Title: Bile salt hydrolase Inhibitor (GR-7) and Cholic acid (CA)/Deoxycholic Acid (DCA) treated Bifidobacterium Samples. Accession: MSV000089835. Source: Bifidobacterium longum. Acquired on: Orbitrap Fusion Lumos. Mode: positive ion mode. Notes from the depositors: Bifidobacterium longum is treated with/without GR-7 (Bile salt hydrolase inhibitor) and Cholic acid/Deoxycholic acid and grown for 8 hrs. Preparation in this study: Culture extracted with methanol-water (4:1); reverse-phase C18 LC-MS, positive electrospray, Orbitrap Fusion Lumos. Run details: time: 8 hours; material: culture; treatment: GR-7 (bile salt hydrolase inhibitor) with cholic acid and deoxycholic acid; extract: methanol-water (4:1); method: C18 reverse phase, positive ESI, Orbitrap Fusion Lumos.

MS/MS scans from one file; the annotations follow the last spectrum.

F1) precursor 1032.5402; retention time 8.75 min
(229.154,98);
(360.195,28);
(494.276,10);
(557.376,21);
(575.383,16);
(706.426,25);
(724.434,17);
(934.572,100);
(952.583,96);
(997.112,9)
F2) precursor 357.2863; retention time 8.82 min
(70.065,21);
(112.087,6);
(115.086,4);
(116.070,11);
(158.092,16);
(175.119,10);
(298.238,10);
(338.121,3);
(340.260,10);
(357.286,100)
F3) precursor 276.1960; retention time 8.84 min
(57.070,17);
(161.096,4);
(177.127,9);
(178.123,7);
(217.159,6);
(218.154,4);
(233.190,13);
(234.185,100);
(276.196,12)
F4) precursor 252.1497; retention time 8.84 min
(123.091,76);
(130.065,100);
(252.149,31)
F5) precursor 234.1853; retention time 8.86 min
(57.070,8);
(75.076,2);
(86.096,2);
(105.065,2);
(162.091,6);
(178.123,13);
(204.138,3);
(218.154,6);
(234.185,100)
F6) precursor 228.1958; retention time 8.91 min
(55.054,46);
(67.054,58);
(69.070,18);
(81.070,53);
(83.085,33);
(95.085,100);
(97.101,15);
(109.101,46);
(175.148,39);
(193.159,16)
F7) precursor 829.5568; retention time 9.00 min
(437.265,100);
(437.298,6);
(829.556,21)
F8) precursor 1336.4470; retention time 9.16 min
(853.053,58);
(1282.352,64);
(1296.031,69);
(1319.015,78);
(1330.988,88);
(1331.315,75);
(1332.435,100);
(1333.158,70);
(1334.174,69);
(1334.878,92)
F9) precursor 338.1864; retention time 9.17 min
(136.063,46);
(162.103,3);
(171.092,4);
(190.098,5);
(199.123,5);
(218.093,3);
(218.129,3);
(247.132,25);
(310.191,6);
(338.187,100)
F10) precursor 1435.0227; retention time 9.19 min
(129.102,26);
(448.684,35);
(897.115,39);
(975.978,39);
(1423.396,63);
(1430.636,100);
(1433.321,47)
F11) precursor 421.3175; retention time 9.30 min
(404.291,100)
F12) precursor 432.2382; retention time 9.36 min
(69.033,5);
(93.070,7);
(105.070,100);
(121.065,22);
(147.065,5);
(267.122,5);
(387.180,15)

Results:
F1 (1032.5402): Not annotated.
F2 (357.2863): Level 3: C18H36N4O3 | [M+H]+ | Arg-C12:0 or isomer | CCCCCCCCCCCC(=O)NC(CCCNC(=N)N)C(=O)O Branching and double-bond position are not determined by this spectrum. Compound class: Organic acids and derivatives / Carboxylic acids and derivatives.
Fragment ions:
  70.065: C4H8N+
  112.087: C5H10N3+
  115.086: C5H11N2O+
  116.070: C5H10NO2+
  158.092: C6H12N3O2+
  175.119: C6H15N4O2+
  298.238: C17H32NO3+ (loss of CH5N3)
  340.260: C18H34N3O3+ (loss of NH3)
  357.286: C18H37N4O3+ precursor
F3 (276.1960): Ion formula C17H26NO2+; adduct and structure open.
Fragment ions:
  57.070: C4H9+
  161.096: C11H13O+
  177.127: C12H17O+ (loss of C5H9NO)
  178.123: C11H16NO+ (loss of C6H10O)
  217.159: C15H21O+ (loss of C2H5NO)
  218.154: C14H20NO+ (loss of C3H6O)
  233.190: C16H25O+ (loss of HNCO)
  234.185: C15H24NO+ (loss of C2H2O)
  276.196: C17H26NO2+ precursor
F4 (252.1497): C16H18N3+; most likely C16H17N3 as [M+H]+. No structure assigned. Class: Indoles and derivatives.
Fragment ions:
  123.091: C7H11N2+
  130.065: C9H8N+
  252.149: C16H18N3+ precursor
F5 (234.1853): Ion formula C15H24NO+; adduct and structure open. Possibly formed in the source.
Fragment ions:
  57.070: C4H9+
  86.096: C5H12N+
  162.091: C10H12NO+ (loss of C5H12)
  178.123: C11H16NO+ (loss of C4H8)
  204.138: C13H18NO+ (loss of C2H6)
  218.154: C14H20NO+ (loss of CH4)
  234.185: C15H24NO+ precursor
F6 (228.1958): Ion formula C13H26NO2+; adduct and structure open.
Fragment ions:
  55.054: C4H7+
  67.054: C5H7+
  69.070: C5H9+
  81.070: C6H9+
  83.085: C6H11+
  95.085: C7H11+
  97.101: C7H13+
  109.101: C8H13+
  175.148: C13H19+ (loss of 2 H2O + NH3)
  193.159: C13H21O+ (loss of H2O + NH3)
F7 (829.5568): Unknown.
F8 (1336.4470): Not annotated.
F9 (338.1864): C20H24N3O2+; most likely C20H23N3O2 as [M+H]+. No structure assigned.
Fragment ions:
  136.063: C7H8N2O+•
  162.103: C9H12N3+
  171.092: C11H11N2+
  190.098: C10H12N3O+
  199.123: C13H15N2+
  218.093: C11H12N3O2+
  218.129: C12H16N3O+
  247.132: C13H17N3O2+•
  310.191: C19H24N3O+ (loss of CO)
  338.187: C20H24N3O2+ precursor
F10 (1435.0227): Unassigned.
F11 (421.3175): Ion formula probably C23H41N4O3+.
Fragment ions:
  404.291: C23H38N3O3+ (loss of NH3)
F12 (432.2382): Ion formula probably C24H34NO6+.
Fragment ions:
  69.033: C4H5O+
  93.070: C7H9+
  105.070: C8H9+
  121.065: C8H9O+
  147.065: C6H11O4+
  267.122: C14H19O5+
  387.180: C22H27O6+ (loss of C2H7N)
